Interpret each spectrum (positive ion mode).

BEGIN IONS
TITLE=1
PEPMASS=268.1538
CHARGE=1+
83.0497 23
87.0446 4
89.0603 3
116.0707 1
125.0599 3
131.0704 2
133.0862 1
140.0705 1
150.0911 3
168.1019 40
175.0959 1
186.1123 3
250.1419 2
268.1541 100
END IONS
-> Composition C14H22NO4+; not identified further. Retention time: 3.6 min.
Annotated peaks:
m/z 268.1541 C14H22NO4+ precursor
m/z 186.1123 C9H16NO3+ (loss of C5H6O)
m/z 168.1019 C9H14NO2+
m/z 150.0911 C9H12NO+
m/z 131.0704 C6H11O3+
m/z 125.0599 C7H9O2+
m/z 87.0446 C4H7O2+
m/z 83.0497 C5H7O+

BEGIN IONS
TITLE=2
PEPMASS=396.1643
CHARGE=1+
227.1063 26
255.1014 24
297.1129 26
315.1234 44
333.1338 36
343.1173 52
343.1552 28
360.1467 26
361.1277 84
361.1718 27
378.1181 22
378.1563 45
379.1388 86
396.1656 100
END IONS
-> Composition C19H26NO8+; not identified further. Retention time: 3.6 min.
Annotated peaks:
m/z 396.1656 C19H26NO8+ precursor
m/z 379.1388 C19H23O8+ (loss of NH3)
m/z 378.1563 C19H24NO7+ (loss of H2O)
m/z 361.1277 C19H21O7+ (loss of H2O + NH3)
m/z 343.1173 C19H19O6+ (loss of 2 H2O + NH3)
m/z 333.1338 C18H21O6+ (loss of CH5NO2)
m/z 315.1234 C18H19O5+ (loss of CH7NO3)
m/z 297.1129 C18H17O4+ (loss of CH9NO4)
m/z 255.1014 C16H15O3+
m/z 227.1063 C15H15O2+

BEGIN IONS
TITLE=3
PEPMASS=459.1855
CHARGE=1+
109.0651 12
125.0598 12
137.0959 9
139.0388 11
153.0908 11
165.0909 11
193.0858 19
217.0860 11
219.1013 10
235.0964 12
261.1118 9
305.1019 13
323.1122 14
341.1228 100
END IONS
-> Ion formula probably C21H31O11+. Retention time: 3.6 min.
Annotated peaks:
m/z 341.1228 C16H21O8+
m/z 323.1122 C16H19O7+
m/z 261.1118 C15H17O4+
m/z 235.0964 C13H15O4+
m/z 219.1013 C13H15O3+
m/z 217.0860 C13H13O3+
m/z 193.0858 C11H13O3+
m/z 165.0909 C10H13O2+
m/z 153.0908 C9H13O2+
m/z 139.0388 C7H7O3+
m/z 137.0959 C9H13O+
m/z 125.0598 C7H9O2+
m/z 109.0651 C7H9O+

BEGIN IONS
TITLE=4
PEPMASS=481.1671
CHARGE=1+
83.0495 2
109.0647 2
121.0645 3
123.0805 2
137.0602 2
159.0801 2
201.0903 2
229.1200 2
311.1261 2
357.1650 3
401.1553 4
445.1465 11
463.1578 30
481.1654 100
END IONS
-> The ion is best explained as C18H20F3N10O3+. Retention time: 3.6 min.
Annotated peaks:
m/z 481.1654 C18H20F3N10O3+ precursor
m/z 463.1578 C18H18F3N10O2+ (loss of H2O)
m/z 445.1465 C18H16F3N10O+ (loss of 2 H2O)
m/z 357.1650 C15H20F3N6O+
m/z 123.0805 C8H11O+
m/z 121.0645 C8H9O+
m/z 109.0647 C7H9O+
m/z 83.0495 C5H7O+

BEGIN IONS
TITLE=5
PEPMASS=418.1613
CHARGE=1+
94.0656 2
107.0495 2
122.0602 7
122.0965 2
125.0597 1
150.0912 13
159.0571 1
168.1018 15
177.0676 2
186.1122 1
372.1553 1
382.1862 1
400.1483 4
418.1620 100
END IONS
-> Ion C19H29ClNO7+, likely [M+H]+ of C19H28ClNO7; structure open. Retention time: 3.7 min.
Annotated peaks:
m/z 418.1620 C19H29ClNO7+ precursor
m/z 382.1862 C19H28NO7+ (loss of HCl)
m/z 186.1122 C9H16NO3+
m/z 177.0676 C8H14ClO2+
m/z 168.1018 C9H14NO2+
m/z 159.0571 C8H12ClO+
m/z 150.0912 C9H12NO+
m/z 125.0597 C7H9O2+
m/z 122.0965 C8H12N+
m/z 122.0602 C7H8NO+
m/z 107.0495 C7H7O+
m/z 94.0656 C6H8N+
Structure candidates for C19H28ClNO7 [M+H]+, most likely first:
Deactyldoronine, CC1CC(O)(C(C)Cl)C(=O)OC2CCN(C)CC=C(COC(=O)C1(C)O)C2=O 0.30
CC1C(C)C(O)(CCl)C(=O)OC2CCN(C)CC=C(COC(=O)C1(C)O)C2=O (in silico) 0.04
something else 0.66

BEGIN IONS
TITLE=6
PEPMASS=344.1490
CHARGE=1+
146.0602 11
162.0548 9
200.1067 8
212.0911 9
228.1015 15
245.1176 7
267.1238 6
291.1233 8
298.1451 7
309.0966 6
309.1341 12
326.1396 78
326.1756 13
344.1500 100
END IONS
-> Ion formula probably C19H22NO5+. Another ion of the same compound would help confirm this. Retention time: 3.8 min.
Annotated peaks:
m/z 344.1500 C19H22NO5+ precursor
m/z 326.1396 C19H20NO4+ (loss of H2O)
m/z 298.1451 C18H20NO3+ (loss of CH2O2)
m/z 291.1233 C16H19O5+ (loss of C3H3N)
m/z 267.1238 C14H19O5+ (loss of C5H3N)
m/z 245.1176 C15H17O3+ (loss of C4H5NO2)
m/z 228.1015 C14H14NO2+
m/z 212.0911 C10H14NO4+
m/z 200.1067 C13H14NO+
m/z 162.0548 C9H8NO2+
m/z 146.0602 C9H8NO+

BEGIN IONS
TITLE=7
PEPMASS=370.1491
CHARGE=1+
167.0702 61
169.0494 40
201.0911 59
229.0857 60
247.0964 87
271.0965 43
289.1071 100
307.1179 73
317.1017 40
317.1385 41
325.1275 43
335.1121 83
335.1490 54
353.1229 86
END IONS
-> Ion C17H24NO8+, likely [M+NH4]+ of C17H20O8; structure open. Retention time: 3.8 min.
Annotated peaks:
m/z 353.1229 C17H21O8+ (loss of NH3)
m/z 335.1121 C17H19O7+ (loss of H2O + NH3)
m/z 317.1017 C17H17O6+ (loss of 2 H2O + NH3)
m/z 307.1179 C16H19O6+ (loss of CH5NO2)
m/z 289.1071 C16H17O5+ (loss of CH7NO3)
m/z 271.0965 C16H15O4+ (loss of CH9NO4)
m/z 247.0964 C14H15O4+
m/z 229.0857 C14H13O3+
m/z 201.0911 C13H13O2+
m/z 169.0494 C8H9O4+
m/z 167.0702 C9H11O3+

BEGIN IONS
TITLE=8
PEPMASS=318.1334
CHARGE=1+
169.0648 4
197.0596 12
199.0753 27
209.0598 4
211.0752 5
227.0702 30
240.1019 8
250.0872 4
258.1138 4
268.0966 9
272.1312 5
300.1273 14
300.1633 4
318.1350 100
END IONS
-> Ion C17H20NO5+, likely [M+H]+ of C17H19NO5; structure open. Retention time: 3.8 min.
Annotated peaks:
m/z 318.1350 C17H20NO5+ precursor
m/z 268.0966 C16H14NO3+ (loss of CH6O2)
m/z 258.1138 C15H16NO3+ (loss of C2H4O2)
m/z 250.0872 C16H12NO2+ (loss of CH8O3)
m/z 240.1019 C15H14NO2+ (loss of C2H6O3)
m/z 227.0702 C14H11O3+ (loss of C3H9NO2)
m/z 211.0752 C14H11O2+
m/z 209.0598 C14H9O2+
m/z 199.0753 C13H11O2+
m/z 197.0596 C13H9O2+
m/z 169.0648 C12H9O+
Structure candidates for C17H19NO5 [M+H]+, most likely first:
Haemanthidine, COC1C=CC23c4cc5c(cc4C(O)N(CC2O)C3C1)OCO5 0.17
COC1C=CC23c4cc5c(cc4C(O)OC2CNC3C1)OCO5 (in silico) 0.03
something else 0.80

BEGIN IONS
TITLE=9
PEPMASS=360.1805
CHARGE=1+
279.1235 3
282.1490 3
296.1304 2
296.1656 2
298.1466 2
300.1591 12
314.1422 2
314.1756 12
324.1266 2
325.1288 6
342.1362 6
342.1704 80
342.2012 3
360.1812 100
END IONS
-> Composition C20H26NO5+; not identified further. Retention time: 4.0 min.
Annotated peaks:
m/z 360.1812 C20H26NO5+ precursor
m/z 342.1704 C20H24NO4+ (loss of H2O)
m/z 314.1756 C19H24NO3+ (loss of CH2O2)
m/z 300.1591 C18H22NO3+ (loss of C2H4O2)
m/z 279.1235 C15H19O5+ (loss of C5H7N)

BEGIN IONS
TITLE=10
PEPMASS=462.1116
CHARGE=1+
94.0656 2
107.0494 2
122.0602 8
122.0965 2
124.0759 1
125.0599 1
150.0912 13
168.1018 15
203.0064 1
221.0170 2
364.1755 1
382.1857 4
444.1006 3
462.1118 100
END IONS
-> Ion C19H29BrNO7+, likely [M+H]+ of C19H28BrNO7; structure open. Likely class: Macrolides and analogues. Retention time: 4.0 min.
Annotated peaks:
m/z 462.1118 C19H29BrNO7+ precursor
m/z 382.1857 C19H28NO7+ (loss of HBr)
m/z 364.1755 C19H26NO6+ (loss of H3BrO)
m/z 221.0170 C8H14BrO2+
m/z 168.1018 C9H14NO2+
m/z 150.0912 C9H12NO+
m/z 125.0599 C7H9O2+
m/z 124.0759 C7H10NO+
m/z 122.0965 C8H12N+
m/z 122.0602 C7H8NO+
m/z 107.0494 C7H7O+
m/z 94.0656 C6H8N+
Structure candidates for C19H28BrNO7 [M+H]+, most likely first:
CC1CC(O)(C(C)Br)C(=O)OC2CCN(C)CC=C(COC(=O)C1(C)O)C2=O (in silico) 0.13
CC1CC(O)(C(C)O)C(=O)OC2CCN(C)CC=C(COC(=O)C1(C)Br)C2=O (in silico) 0.04
something else 0.83

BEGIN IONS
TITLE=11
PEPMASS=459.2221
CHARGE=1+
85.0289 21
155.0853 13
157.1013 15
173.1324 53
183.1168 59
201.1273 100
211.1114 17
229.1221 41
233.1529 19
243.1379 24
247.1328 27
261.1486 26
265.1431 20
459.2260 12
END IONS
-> Ion C22H35O10+, likely [M+H]+ of C22H34O10; structure open. Likely class: Prenol lipids. Retention time: 4.0 min.
Annotated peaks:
m/z 459.2260 C22H35O10+ precursor
m/z 265.1431 C15H21O4+
m/z 261.1486 C16H21O3+
m/z 247.1328 C15H19O3+
m/z 243.1379 C16H19O2+
m/z 229.1221 C15H17O2+
m/z 211.1114 C15H15O+
m/z 201.1273 C14H17O+
m/z 183.1168 C14H15+
m/z 173.1324 C13H17+
m/z 157.1013 C12H13+
m/z 155.0853 C12H11+
m/z 85.0289 C4H5O2+

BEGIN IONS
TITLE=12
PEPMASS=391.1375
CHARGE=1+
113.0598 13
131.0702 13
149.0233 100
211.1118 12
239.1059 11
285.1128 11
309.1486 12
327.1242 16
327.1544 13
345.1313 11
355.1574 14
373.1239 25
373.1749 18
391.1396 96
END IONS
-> Composition C20H23O8+; not identified further. Retention time: 4.1 min.
Annotated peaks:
m/z 391.1396 C20H23O8+ precursor
m/z 327.1242 C19H19O5+ (loss of CH2O2 + H2O)
m/z 285.1128 C17H17O4+
m/z 211.1118 C15H15O+
m/z 149.0233 C8H5O3+
m/z 131.0702 C6H11O3+
m/z 113.0598 C6H9O2+

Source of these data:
Source given for the study: environmental samples
Mass spectrometer: Q Exactive
Preparation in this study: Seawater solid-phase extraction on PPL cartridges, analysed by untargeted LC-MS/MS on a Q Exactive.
Extract: PPL solid-phase extraction
Material: coastal sea water DOM
Dataset: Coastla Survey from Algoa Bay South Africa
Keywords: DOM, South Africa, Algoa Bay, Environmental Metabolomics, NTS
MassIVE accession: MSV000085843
